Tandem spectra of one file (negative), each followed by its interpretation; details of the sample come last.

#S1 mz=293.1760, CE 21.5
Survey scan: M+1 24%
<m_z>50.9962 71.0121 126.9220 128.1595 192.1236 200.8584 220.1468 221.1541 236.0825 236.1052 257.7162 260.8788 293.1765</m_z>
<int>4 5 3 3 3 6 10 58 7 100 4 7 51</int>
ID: Ion C17H25O4-, likely [M-H]- of C17H26O4; structure open. It comes off at 10.0 min.
Assigned peaks: 220.1468 C14H20O2-•; 221.1541 C14H21O2-; 236.1052 C13H16O4-•; 293.1765 C17H25O4- precursor
Chance of each structure for C17H26O4 [M-H]-: CC(C)(C)C1=CC(O)(CCC(=O)O)C=C(C(C)(C)C)C1=O 37%; CCOC(=O)C1=CC(O)(C(C)(C)C)C(=O)C(C(C)(C)C)=C1 4%; (3,5-ditert-butyl-4-hydroxyphenyl) 3-hydroxypropanoate, CC(C)(C)c1cc(OC(=O)CCO)cc(C(C)(C)C)c1O 4%; other 55%

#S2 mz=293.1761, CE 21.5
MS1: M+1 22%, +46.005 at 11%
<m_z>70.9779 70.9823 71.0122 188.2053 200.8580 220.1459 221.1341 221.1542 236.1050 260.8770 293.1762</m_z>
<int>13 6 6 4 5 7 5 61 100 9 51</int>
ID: Ion C17H25O4-, likely [M-H]- of C17H26O4; structure open. It comes off at 9.3 min.
Assigned peaks: 221.1341 C17H17-; 221.1542 C14H21O2-; 236.1050 C13H16O4-•; 293.1762 C17H25O4- precursor
Chance of each structure for C17H26O4 [M-H]-: CC(C)(C)C1=CC(O)(CCC(=O)O)C=C(C(C)(C)C)C1=O 37%; CCOC(=O)C1=CC(O)(C(C)(C)C)C(=O)C(C(C)(C)C)=C1 4%; (3,5-ditert-butyl-4-hydroxyphenyl) 3-hydroxypropanoate, CC(C)(C)c1cc(OC(=O)CCO)cc(C(C)(C)C)c1O 4%; other 55%

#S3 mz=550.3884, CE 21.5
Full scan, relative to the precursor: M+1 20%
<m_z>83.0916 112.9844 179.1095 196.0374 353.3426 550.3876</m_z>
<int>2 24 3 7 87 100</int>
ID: [M-H]- of LPE 23:0, C28H58NO7P (rule-based lipid annotation). It comes off at 10.2 min.
Assigned peaks: 196.0374 C5H11NO5P-; 353.3426 C23H45O2-; 550.3876 C28H57NO7P- precursor

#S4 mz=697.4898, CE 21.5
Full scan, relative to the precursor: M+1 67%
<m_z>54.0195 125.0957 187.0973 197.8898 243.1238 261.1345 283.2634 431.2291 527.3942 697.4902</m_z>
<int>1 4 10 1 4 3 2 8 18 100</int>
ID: Ion formula C39H69O10-; adduct and structure open. Likely class: Glycerolipids. It comes off at 10.1 min.
Assigned peaks: 187.0973 C9H15O4-; 243.1238 C12H19O5-; 261.1345 C12H21O6-; 283.2634 C18H35O2-; 431.2291 C21H35O9-; 527.3942 C30H55O7-; 697.4902 C39H69O10- precursor

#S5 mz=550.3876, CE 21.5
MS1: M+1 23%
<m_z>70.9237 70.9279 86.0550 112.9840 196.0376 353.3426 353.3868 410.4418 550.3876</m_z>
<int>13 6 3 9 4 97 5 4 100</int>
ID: Level 3: LPE 23:0 | C28H58NO7P | [M-H]-. The spectrum gives chain length, not branching or attachment site. It comes off at 10.0 min.
Assigned peaks: 196.0376 C5H11NO5P-; 353.3426 C23H45O2-; 550.3876 C28H57NO7P- precursor

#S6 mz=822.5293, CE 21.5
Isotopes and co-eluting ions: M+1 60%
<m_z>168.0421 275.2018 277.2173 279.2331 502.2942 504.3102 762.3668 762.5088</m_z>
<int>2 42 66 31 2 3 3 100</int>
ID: Level 3: PC 36:6 | C44H76NO8P | [M+HCOO]-. Sum composition; the individual chains are not resolved. It comes off at 10.0 min.
Assigned peaks: 275.2018 C18H27O2-; 277.2173 C18H29O2-; 279.2331 C18H31O2-; 762.5088 C43H73NO8P-

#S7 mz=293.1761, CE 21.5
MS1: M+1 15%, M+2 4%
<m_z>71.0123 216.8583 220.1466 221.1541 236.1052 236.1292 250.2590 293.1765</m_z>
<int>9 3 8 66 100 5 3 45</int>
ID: Ion formula C17H25O4-; adduct and structure open. It comes off at 10.2 min.
Assigned peaks: 221.1541 C14H21O2-; 236.1052 C13H16O4-•; 293.1765 C17H25O4- precursor

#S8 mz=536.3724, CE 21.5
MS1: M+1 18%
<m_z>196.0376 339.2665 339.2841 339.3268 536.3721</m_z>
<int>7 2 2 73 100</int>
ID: lysophosphatidylethanolamine; LPE 22:0; C27H56NO7P; [M-H]-. It comes off at 9.2 min.
Assigned peaks: 196.0376 C5H11NO5P-; 339.3268 C22H43O2-; 536.3721 C27H55NO7P- precursor

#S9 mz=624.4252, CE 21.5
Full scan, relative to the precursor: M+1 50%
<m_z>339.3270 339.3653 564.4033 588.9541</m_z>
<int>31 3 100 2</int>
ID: LPC 22:0, C30H62NO7P, [M+HCOO]-; lysophosphatidylcholine by its class-specific fragments. The spectrum gives chain length, not branching or attachment site. It comes off at 9.0 min.
Assigned peaks: 339.3270 C22H43O2-; 564.4033 C29H59NO7P-

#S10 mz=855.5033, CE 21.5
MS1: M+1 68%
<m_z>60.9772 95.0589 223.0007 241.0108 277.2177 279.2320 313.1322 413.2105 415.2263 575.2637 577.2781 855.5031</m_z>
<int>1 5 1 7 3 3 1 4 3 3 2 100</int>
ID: PI 18:2_18:3, C45H77O13P, [M-H]-; phosphatidylinositol by its class-specific fragments. It comes off at 10.1 min.
Assigned peaks: 223.0007 C6H8O7P-; 277.2177 C18H29O2-; 279.2320 C18H31O2-; 413.2105 C21H34O6P-; 415.2263 C21H36O6P-; 575.2637 C27H44O11P-; 577.2781 C27H46O11P-; 855.5031 C45H76O13P- precursor

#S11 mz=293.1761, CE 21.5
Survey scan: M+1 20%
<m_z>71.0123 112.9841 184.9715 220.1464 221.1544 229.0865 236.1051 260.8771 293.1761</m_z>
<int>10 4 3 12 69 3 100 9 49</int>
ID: Ion C17H25O4-, likely [M-H]- of C17H26O4; structure open. It comes off at 10.4 min.
Assigned peaks: 220.1464 C14H20O2-•; 221.1544 C14H21O2-; 236.1051 C13H16O4-•; 293.1761 C17H25O4- precursor
Chance of each structure for C17H26O4 [M-H]-: CC(C)(C)C1=CC(O)(CCC(=O)O)C=C(C(C)(C)C)C1=O 37%; CCOC(=O)C1=CC(O)(C(C)(C)C)C(=O)C(C(C)(C)C)=C1 4%; (3,5-ditert-butyl-4-hydroxyphenyl) 3-hydroxypropanoate, CC(C)(C)c1cc(OC(=O)CCO)cc(C(C)(C)C)c1O 4%; other 55%

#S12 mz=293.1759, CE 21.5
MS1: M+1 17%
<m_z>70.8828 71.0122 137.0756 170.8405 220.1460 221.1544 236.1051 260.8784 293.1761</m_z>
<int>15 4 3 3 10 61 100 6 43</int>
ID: Ion C17H25O4-, likely [M-H]- of C17H26O4; structure open. It comes off at 9.1 min.
Assigned peaks: 220.1460 C14H20O2-•; 221.1544 C14H21O2-; 236.1051 C13H16O4-•; 293.1761 C17H25O4- precursor
Chance of each structure for C17H26O4 [M-H]-: CC(C)(C)C1=CC(O)(CCC(=O)O)C=C(C(C)(C)C)C1=O 37%; CCOC(=O)C1=CC(O)(C(C)(C)C)C(=O)C(C(C)(C)C)=C1 4%; (3,5-ditert-butyl-4-hydroxyphenyl) 3-hydroxypropanoate, CC(C)(C)c1cc(OC(=O)CCO)cc(C(C)(C)C)c1O 4%; other 55%

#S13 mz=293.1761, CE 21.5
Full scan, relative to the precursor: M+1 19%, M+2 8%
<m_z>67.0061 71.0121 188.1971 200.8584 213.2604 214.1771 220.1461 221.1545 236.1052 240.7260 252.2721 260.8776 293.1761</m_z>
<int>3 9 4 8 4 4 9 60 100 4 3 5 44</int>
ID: Ion C17H25O4-, likely [M-H]- of C17H26O4; structure open. It comes off at 9.5 min.
Assigned peaks: 221.1545 C14H21O2-; 236.1052 C13H16O4-•; 293.1761 C17H25O4- precursor
Chance of each structure for C17H26O4 [M-H]-: CC(C)(C)C1=CC(O)(CCC(=O)O)C=C(C(C)(C)C)C1=O 37%; CCOC(=O)C1=CC(O)(C(C)(C)C)C(=O)C(C(C)(C)C)=C1 4%; (3,5-ditert-butyl-4-hydroxyphenyl) 3-hydroxypropanoate, CC(C)(C)c1cc(OC(=O)CCO)cc(C(C)(C)C)c1O 4%; other 55%

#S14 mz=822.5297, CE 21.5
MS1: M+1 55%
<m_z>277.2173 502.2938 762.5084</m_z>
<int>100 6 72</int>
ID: Lipid: PC 18:3_18:3 (C44H76NO8P, [M+HCOO]-). Double-bond positions are not determined. It comes off at 10.4 min.
Assigned peaks: 277.2173 C18H29O2-; 502.2938 C25H45NO7P-; 762.5084 C43H73NO8P-

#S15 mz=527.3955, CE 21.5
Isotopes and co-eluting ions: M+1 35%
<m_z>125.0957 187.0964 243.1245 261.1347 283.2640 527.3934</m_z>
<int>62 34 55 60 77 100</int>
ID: Ion formula C30H55O7-; adduct and structure open. It comes off at 9.1 min.
Assigned peaks: 243.1245 C12H19O5-; 261.1347 C12H21O6-; 283.2640 C18H35O2-; 527.3934 C30H55O7- precursor

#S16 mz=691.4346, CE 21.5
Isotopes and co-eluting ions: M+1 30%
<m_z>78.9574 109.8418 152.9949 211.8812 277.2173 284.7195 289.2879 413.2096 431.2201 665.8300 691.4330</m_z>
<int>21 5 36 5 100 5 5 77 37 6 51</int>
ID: PA 18:3_18:3, C39H65O8P, [M-H]-; phosphatidic acid by its class-specific fragments. It comes off at 10.3 min.
Assigned peaks: 152.9949 C3H6O5P-; 277.2173 C18H29O2-; 413.2096 C21H34O6P-; 431.2201 C21H36O7P-; 691.4330 C39H64O8P- precursor

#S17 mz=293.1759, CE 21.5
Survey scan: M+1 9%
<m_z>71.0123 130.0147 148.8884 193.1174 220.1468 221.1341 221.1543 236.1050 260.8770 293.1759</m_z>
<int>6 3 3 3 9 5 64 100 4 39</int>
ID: Ion formula C17H25O4-; adduct and structure open. It comes off at 9.8 min.
Assigned peaks: 221.1341 C17H17-; 221.1543 C14H21O2-; 236.1050 C13H16O4-•; 293.1759 C17H25O4- precursor

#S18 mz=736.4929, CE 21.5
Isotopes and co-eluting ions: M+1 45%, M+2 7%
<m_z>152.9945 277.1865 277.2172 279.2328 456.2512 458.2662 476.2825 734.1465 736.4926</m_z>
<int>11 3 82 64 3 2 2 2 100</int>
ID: Ion C41H71NO8P-, likely [M-H]- of C41H72NO8P; structure open. Likely class: Glycerophospholipids. It comes off at 9.2 min.
Assigned peaks: 277.2172 C18H29O2-; 279.2328 C18H31O2-; 736.4926 C41H71NO8P- precursor

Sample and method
Sample origin: Solanum lycopersicum
MS platform: Thermo Q Exactive Plus Orbitrap
Study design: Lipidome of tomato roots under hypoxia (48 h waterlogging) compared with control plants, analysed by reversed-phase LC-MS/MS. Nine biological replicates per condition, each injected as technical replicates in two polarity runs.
This injection: material: roots; method: C30 reversed phase, negative mode; treatment: control (no waterlogging); extract: isopropanol/chloroform/methanol lipid extraction; strain: Moneymaker
Data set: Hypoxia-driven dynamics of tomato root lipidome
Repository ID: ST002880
